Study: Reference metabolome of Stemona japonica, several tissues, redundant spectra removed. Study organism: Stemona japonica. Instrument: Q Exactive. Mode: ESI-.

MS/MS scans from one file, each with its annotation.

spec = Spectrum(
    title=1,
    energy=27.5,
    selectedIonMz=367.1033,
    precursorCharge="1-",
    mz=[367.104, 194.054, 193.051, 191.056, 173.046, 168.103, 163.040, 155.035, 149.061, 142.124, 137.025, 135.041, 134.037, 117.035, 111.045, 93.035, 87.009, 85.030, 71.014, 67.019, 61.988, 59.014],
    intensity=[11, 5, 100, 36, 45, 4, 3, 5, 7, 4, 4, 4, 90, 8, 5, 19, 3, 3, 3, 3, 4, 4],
    annotation=["C17H19O9- (precursor)", "", "C10H9O4- loss of C7H10O5", "C7H11O6- loss of C10H8O3", "C7H9O5- loss of C10H10O4", "", "", "C7H7O4-", "C9H9O2-", "", "C7H5O3-", "", "C8H6O2-•", "C8H5O-", "C6H7O2-", "C6H5O-", "", "", "", "", "", ""]
)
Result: [M-H]- of C17H20O9. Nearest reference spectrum 3-O-Feruloylquinic acid, COc1cc(C=CC(=O)OC2CC(O)(C(=O)O)CC(O)C2O)ccc1O; the fit is partial, so an isomer is as likely.

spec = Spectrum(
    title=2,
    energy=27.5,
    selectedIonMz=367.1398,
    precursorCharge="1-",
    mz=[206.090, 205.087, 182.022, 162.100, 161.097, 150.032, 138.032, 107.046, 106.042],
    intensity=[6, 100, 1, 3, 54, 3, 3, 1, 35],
    annotation=["", "C12H13O3- loss of C6H10O5", "", "", "C11H13O-", "", "", "", "C7H6O-•"]
)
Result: C18H23O8-; most likely C18H24O8 as [M-H]-. No structure assigned. Estimated probability 0.99.
Ranked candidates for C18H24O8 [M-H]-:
4-Hydroxy-3-prenylbenzoic acid glucoside, CC(C)=CCc1cc(C(=O)O)ccc1OC1OC(CO)C(O)C(O)C1O 0.12
something else 0.88

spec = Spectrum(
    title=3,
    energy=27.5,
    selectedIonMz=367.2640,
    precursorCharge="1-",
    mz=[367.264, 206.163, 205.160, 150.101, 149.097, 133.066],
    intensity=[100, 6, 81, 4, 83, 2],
    annotation=["C25H35O2- (precursor)", "", "C14H21O- loss of C11H14O", "", "C10H13O-", ""]
)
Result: C25H35O2-; most likely C25H36O2 as [M-H]-. No structure assigned. Likely class: Benzene and substituted derivatives. Estimated probability 1.00.
Ranked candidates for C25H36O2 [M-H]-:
CC(C)(C)CC(C)(C)c1ccc(O)c(Cc2cc(C(C)(C)C)ccc2O)c1 (in silico) 0.18
CC(C)(C)c1cc(Cc2cccc(C(C)(C)C)c2O)c(O)c(C(C)(C)C)c1 0.04
CC(C)(C)c1ccc(O)c(Cc2cc(C(C)(C)C)cc(C(C)(C)C)c2O)c1 (in silico) 0.03
something else 0.75

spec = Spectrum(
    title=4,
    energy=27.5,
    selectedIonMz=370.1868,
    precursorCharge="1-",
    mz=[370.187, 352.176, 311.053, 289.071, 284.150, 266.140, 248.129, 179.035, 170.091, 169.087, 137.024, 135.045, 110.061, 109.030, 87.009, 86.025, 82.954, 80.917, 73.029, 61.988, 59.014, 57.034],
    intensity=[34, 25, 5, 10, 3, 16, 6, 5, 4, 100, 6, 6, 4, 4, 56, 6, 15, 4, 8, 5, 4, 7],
    annotation=["C18H28NO7- (precursor)", "C18H26NO6- loss of H2O", "", "", "", "C14H20NO4- loss of C4H8O3", "C14H18NO3- loss of C4H10O4", "C9H7O4- loss of C9H21NO3", "", "C9H13O3-", "C7H5O3-", "C8H7O2-", "C6H8NO-", "", "C3H3O3-", "C3H4NO2-", "", "", "C3H5O2-", "", "C2H3O2-", "C3H5O-"]
)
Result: C18H28NO7-; most likely C18H29NO7 as [M-H]-. No structure assigned. Estimated probability 0.97.

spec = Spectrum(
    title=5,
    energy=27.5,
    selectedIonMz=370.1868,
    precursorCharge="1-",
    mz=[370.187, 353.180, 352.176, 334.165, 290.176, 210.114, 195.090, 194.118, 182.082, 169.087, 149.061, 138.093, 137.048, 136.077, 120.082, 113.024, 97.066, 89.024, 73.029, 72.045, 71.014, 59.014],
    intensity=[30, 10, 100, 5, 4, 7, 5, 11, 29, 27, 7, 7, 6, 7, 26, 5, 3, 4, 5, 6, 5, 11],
    annotation=["C18H28NO7- (precursor)", "", "C18H26NO6- loss of H2O", "C18H24NO5- loss of 2 H2O", "C17H24NO3- loss of CH4O4", "C11H16NO3- loss of C7H12O4", "", "C11H16NO2- loss of C7H12O5", "C9H12NO3- loss of C9H16O4", "C9H13O3-", "C9H9O2-", "C8H12NO-", "", "C8H10NO-", "C8H10N-", "C5H5O3-", "", "", "C3H5O2-", "C3H6NO-", "C3H3O2-", "C2H3O2-"]
)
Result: C18H28NO7-; most likely C18H29NO7 as [M-H]-. No structure assigned. Estimated probability 0.94.

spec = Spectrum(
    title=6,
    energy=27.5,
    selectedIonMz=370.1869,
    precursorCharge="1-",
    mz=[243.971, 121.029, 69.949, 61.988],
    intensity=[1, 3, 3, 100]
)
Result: Composition C18H28NO7-; not identified further. Estimated probability 0.93.

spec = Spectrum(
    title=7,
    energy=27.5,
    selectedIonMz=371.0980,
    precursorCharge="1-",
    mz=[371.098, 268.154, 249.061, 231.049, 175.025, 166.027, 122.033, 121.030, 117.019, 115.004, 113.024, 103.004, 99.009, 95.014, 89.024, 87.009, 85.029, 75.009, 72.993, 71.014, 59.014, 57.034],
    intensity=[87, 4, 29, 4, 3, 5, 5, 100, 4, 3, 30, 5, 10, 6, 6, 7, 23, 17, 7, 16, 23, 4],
    annotation=["C16H19O10- (precursor)", "", "C9H13O8- loss of C7H6O2", "", "C6H7O6- loss of C10H12O4", "", "", "C7H5O2-", "C4H5O4-", "C4H3O4-", "C5H5O3-", "C3H3O4-", "C4H3O3-", "C5H3O2-", "C3H5O3-", "C3H3O3-", "C4H5O2-", "C2H3O3-", "C2HO3-", "C3H3O2-", "C2H3O2-", "C3H5O-"]
)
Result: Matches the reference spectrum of 6-(3-benzoyloxy-2-hydroxypropoxy)-3,4,5-trihydroxyoxane-2-carboxylic acid. Formula C16H20O10, ion [M-H]-, structure O=C(OCC(O)COC1OC(C(=O)O)C(O)C(O)C1O)c1ccccc1. No standard was run, so an isomer is possible.

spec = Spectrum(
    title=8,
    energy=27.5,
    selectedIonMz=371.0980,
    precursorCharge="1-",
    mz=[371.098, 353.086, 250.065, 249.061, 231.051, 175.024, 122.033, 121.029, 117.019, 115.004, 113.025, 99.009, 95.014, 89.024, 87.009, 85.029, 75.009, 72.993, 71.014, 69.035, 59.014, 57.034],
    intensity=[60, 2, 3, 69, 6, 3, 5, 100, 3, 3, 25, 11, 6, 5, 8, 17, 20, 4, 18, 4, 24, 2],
    annotation=["C16H19O10- (precursor)", "", "", "C9H13O8- loss of C7H6O2", "C9H11O7- loss of C7H8O3", "C6H7O6- loss of C10H12O4", "", "C7H5O2-", "C4H5O4-", "C4H3O4-", "C5H5O3-", "C4H3O3-", "C5H3O2-", "C3H5O3-", "C3H3O3-", "C4H5O2-", "C2H3O3-", "C2HO3-", "C3H3O2-", "C4H5O-", "C2H3O2-", "C3H5O-"]
)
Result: Putatively 6-(3-benzoyloxy-2-hydroxypropoxy)-3,4,5-trihydroxyoxane-2-carboxylic acid (C16H20O10, [M-H]-): O=C(OCC(O)COC1OC(C(=O)O)C(O)C(O)C1O)c1ccccc1 Stereochemistry is not determined. (Organic oxygen compounds / Organooxygen compounds)

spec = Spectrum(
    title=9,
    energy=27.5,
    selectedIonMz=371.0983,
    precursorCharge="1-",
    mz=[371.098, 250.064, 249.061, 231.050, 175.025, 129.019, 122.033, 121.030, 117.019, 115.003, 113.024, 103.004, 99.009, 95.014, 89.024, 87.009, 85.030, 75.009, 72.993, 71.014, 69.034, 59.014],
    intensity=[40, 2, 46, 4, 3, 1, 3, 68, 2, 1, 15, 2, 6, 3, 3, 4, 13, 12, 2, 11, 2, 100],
    annotation=["C16H19O10- (precursor)", "", "C9H13O8- loss of C7H6O2", "C9H11O7- loss of C7H8O3", "C6H7O6- loss of C10H12O4", "C5H5O4-", "", "C7H5O2-", "C4H5O4-", "C4H3O4-", "C5H5O3-", "C3H3O4-", "C4H3O3-", "C5H3O2-", "C3H5O3-", "C3H3O3-", "C4H5O2-", "C2H3O3-", "C2HO3-", "C3H3O2-", "C4H5O-", "C2H3O2-"]
)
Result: Putatively 6-(3-benzoyloxy-2-hydroxypropoxy)-3,4,5-trihydroxyoxane-2-carboxylic acid (C16H20O10, [M-H]-): O=C(OCC(O)COC1OC(C(=O)O)C(O)C(O)C1O)c1ccccc1 A positional isomer or stereoisomer could give the same spectrum.

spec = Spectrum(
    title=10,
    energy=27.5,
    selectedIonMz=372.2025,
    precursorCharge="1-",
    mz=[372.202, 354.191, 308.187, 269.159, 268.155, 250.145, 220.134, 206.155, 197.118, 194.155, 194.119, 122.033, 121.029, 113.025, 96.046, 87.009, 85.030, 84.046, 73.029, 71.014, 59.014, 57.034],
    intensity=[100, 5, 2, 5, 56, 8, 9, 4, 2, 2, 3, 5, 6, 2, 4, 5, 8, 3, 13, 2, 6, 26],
    annotation=["C18H30NO7- (precursor)", "C18H28NO6- loss of H2O", "", "", "C14H22NO4- loss of C4H8O3", "C14H20NO3- loss of C4H10O4", "C13H18NO2- loss of C5H12O5", "C13H20NO- loss of C5H10O6", "", "C12H20NO- loss of C6H10O6", "C11H16NO2- loss of C7H14O5", "", "C7H5O2-", "C5H5O3-", "C5H6NO-", "C3H3O3-", "C4H5O2-", "C4H6NO-", "C3H5O2-", "C3H3O2-", "C2H3O2-", "C3H5O-"]
)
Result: Best ion formula, uncertain: C18H30NO7-. Estimated probability 0.89.

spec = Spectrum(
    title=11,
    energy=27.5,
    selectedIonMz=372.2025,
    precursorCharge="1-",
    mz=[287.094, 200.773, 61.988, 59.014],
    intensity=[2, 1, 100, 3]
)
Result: Composition C18H30NO7-; not identified further. Estimated probability 1.00.

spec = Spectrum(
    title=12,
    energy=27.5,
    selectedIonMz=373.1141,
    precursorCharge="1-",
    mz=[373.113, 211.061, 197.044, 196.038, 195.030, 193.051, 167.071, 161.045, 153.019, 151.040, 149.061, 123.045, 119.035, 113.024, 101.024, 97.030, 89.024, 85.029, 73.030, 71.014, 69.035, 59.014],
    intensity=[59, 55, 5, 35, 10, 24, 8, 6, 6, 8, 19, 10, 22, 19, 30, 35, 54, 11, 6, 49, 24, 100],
    annotation=["C16H21O10- (precursor)", "C10H11O5- loss of C6H10O5", "", "C9H8O5-•", "C9H7O5- loss of C7H14O5", "C10H9O4- loss of C6H12O6", "C9H11O3-", "C6H9O5-", "C7H5O4-", "C8H7O3-", "C9H9O2-", "C7H7O2-", "C4H7O4-", "C5H5O3-", "C4H5O3-", "C5H5O2-", "C3H5O3-", "C4H5O2-", "C3H5O2-", "C3H3O2-", "C4H5O-", "C2H3O2-"]
)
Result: C16H21O10-; most likely C16H22O10 as [M-H]-. No structure assigned. Likely class: Organooxygen compounds. Estimated probability 0.96.
Ranked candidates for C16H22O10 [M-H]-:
Secologanic acid, C=CC1C(OC2OC(CO)C(O)C(O)C2O)OC=C2C(=O)OC(O)CC21 0.08
Secologanate, C=CC1C(OC2OC(CO)C(O)C(O)C2O)OC=C(C(=O)O)C1CC=O 0.04
something else 0.88

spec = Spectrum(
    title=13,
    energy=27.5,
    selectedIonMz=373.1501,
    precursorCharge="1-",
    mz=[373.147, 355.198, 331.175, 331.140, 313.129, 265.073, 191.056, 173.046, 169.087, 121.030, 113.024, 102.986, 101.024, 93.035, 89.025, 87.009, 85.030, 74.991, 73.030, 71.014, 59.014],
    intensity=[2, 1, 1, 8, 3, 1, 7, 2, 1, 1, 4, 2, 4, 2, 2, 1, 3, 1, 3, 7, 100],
    annotation=["C17H25O9- (precursor)", "", "", "C15H23O8- loss of C2H2O", "", "", "C7H11O6- loss of C10H14O3", "", "", "", "", "", "", "", "", "", "", "", "", "C3H3O2-", "C2H3O2-"]
)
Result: Composition C17H25O9-; not identified further. Estimated probability 1.00.

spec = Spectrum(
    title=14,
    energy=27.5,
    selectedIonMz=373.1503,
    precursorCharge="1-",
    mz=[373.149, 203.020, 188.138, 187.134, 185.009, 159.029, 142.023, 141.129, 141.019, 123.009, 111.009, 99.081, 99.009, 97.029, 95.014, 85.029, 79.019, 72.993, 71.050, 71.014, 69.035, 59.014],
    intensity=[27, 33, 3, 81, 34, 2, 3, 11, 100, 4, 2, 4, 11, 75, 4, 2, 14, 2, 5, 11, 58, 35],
    annotation=["C17H25O9- (precursor)", "C7H7O7- loss of C10H18O2", "", "C10H19O3- loss of C7H6O6", "C7H5O6- loss of C10H20O3", "", "", "C9H17O-", "C6H5O4-", "", "", "C6H11O-", "C4H3O3-", "C5H5O2-", "", "", "C5H3O-", "", "C4H7O-", "C3H3O2-", "C4H5O-", "C2H3O2-"]
)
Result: Composition C17H25O9-; not identified further. Estimated probability 1.00.

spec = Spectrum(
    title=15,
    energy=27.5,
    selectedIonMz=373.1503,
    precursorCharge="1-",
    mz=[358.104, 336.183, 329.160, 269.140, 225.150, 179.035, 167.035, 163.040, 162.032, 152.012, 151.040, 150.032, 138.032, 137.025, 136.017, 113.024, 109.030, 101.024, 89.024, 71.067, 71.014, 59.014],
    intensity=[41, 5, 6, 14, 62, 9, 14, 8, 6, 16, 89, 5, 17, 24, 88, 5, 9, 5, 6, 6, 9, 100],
    annotation=["", "", "C16H25O7- loss of CO2", "C14H21O5- loss of C3H4O4", "C13H21O3- loss of C4H4O6", "C9H7O4- loss of C8H18O5", "C8H7O4-", "C9H7O3-", "", "C7H4O4-•", "C8H7O3-", "", "C7H6O3-•", "C7H5O3-", "C7H4O3-•", "C5H5O3-", "C6H5O2-", "C4H5O3-", "C3H5O3-", "", "C3H3O2-", "C2H3O2-"]
)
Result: Best ion formula, uncertain: C17H25O9-. Estimated probability 0.86.

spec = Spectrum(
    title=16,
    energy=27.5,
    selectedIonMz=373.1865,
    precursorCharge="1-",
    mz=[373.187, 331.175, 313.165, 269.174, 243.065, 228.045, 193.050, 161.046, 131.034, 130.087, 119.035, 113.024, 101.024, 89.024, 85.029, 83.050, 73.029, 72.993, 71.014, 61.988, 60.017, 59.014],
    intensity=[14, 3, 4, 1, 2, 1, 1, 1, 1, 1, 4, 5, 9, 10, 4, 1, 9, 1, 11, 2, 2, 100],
    annotation=["C18H29O8- (precursor)", "", "", "", "", "", "", "", "", "", "", "C5H5O3-", "C4H5O3-", "C3H5O3-", "", "", "C3H5O2-", "", "C3H3O2-", "", "", "C2H3O2-"]
)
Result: C18H29O8-; most likely C18H30O8 as [M-H]-. No structure assigned. Estimated probability 0.95.

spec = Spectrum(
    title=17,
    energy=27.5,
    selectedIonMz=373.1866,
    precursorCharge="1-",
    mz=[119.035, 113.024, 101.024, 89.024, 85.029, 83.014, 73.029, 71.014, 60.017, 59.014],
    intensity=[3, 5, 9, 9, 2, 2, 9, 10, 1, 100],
    annotation=["", "C5H5O3-", "C4H5O3-", "C3H5O3-", "", "", "C3H5O2-", "C3H3O2-", "", "C2H3O2-"]
)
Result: C18H29O8-; most likely C18H30O8 as [M-H]-. No structure assigned. Estimated probability 0.96.

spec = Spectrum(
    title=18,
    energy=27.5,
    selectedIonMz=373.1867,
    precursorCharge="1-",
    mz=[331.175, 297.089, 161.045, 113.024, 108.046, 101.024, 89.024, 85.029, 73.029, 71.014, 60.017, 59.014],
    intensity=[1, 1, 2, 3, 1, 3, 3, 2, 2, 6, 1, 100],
    annotation=["", "", "", "", "", "", "", "", "", "C3H3O2-", "", "C2H3O2-"]
)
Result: C18H29O8-; most likely C18H30O8 as [M-H]-. No structure assigned. Estimated probability 0.96.

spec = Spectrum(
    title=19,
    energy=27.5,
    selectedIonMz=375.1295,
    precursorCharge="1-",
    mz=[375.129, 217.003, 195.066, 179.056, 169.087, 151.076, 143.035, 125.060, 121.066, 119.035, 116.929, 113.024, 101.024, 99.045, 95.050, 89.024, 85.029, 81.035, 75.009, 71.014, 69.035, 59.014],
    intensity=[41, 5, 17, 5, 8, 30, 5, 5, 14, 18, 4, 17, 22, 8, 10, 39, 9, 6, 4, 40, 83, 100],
    annotation=["C16H23O10- (precursor)", "", "C10H11O4- loss of C6H12O6", "C6H11O6- loss of C10H12O4", "C9H13O3-", "C9H11O2-", "C6H7O4-", "C7H9O2-", "C8H9O-", "C4H7O4-", "", "C5H5O3-", "C4H5O3-", "C5H7O2-", "C6H7O-", "C3H5O3-", "C4H5O2-", "C5H5O-", "C2H3O3-", "C3H3O2-", "C4H5O-", "C2H3O2-"]
)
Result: C16H23O10-; most likely C16H24O10 as [M-H]-. No structure assigned. Likely class: Prenol lipids. Estimated probability 0.97.
Ranked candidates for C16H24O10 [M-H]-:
loganic acid, CC1C(O)CC2C(C(=O)O)=COC(OC3OC(CO)C(O)C(O)C3O)C21 0.30
Demethylsecologanol, C=CC1C(OC2OC(CO)C(O)C(O)C2O)OC=C(C(=O)O)C1CCO 0.09
Adoxosidic acid, O=C(O)C1=COC(OC2OC(CO)C(O)C(O)C2O)C2C(CO)CCC12 0.04
something else 0.57

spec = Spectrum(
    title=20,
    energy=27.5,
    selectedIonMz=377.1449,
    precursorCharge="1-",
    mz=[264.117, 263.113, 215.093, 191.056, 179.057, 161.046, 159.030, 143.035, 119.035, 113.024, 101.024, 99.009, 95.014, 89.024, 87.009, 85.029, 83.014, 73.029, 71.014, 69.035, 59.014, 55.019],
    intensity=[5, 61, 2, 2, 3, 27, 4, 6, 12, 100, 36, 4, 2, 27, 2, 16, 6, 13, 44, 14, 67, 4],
    annotation=["", "C11H19O7- loss of C5H6O3", "", "", "", "C6H9O5-", "", "C6H7O4-", "C4H7O4-", "C5H5O3-", "C4H5O3-", "", "", "C3H5O3-", "", "C4H5O2-", "C4H3O2-", "C3H5O2-", "C3H3O2-", "C4H5O-", "C2H3O2-", ""]
)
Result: Composition C16H25O10-; not identified further. Estimated probability 1.00.

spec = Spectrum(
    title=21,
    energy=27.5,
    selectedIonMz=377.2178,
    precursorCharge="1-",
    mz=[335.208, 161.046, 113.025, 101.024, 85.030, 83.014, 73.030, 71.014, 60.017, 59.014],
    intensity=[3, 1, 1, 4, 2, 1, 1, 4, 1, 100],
    annotation=["", "", "", "", "", "", "", "", "", "C2H3O2-"]
)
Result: Composition C18H33O8-; not identified further. Likely class: Fatty Acyls. Estimated probability 1.00.

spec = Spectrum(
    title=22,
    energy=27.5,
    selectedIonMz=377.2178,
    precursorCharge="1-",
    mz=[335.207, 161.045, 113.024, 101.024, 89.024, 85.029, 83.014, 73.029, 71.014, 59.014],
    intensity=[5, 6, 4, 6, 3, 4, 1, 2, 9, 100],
    annotation=["C16H31O7- loss of C2H2O", "C6H9O5-", "", "C4H5O3-", "", "", "", "", "C3H3O2-", "C2H3O2-"]
)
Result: Composition C18H33O8-; not identified further. Likely class: Fatty Acyls. Estimated probability 1.00.

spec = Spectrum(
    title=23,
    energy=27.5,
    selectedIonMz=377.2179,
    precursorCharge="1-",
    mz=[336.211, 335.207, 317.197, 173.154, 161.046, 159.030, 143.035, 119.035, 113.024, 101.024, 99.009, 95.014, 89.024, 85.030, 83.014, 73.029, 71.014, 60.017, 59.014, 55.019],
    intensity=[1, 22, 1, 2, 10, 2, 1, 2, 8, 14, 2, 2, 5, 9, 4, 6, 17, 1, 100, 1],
    annotation=["", "C16H31O7- loss of C2H2O", "", "", "C6H9O5-", "", "", "", "C5H5O3-", "C4H5O3-", "", "", "C3H5O3-", "C4H5O2-", "", "C3H5O2-", "C3H3O2-", "", "C2H3O2-", ""]
)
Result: Composition C18H33O8-; not identified further. Likely class: Fatty Acyls. Estimated probability 1.00.

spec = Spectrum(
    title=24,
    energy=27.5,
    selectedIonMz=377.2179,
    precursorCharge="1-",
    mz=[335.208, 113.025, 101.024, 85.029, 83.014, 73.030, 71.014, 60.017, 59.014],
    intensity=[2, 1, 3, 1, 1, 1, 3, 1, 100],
    annotation=["", "", "", "", "", "", "", "", "C2H3O2-"]
)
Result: Composition C18H33O8-; not identified further. Likely class: Fatty Acyls. Estimated probability 1.00.

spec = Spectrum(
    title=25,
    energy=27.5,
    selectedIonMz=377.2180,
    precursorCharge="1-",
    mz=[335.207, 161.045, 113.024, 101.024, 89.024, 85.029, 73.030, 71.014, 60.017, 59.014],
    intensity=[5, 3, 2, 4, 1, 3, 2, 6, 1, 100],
    annotation=["C16H31O7- loss of C2H2O", "", "", "C4H5O3-", "", "", "", "C3H3O2-", "", "C2H3O2-"]
)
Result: Composition C18H33O8-; not identified further. Likely class: Fatty Acyls. Estimated probability 1.00.
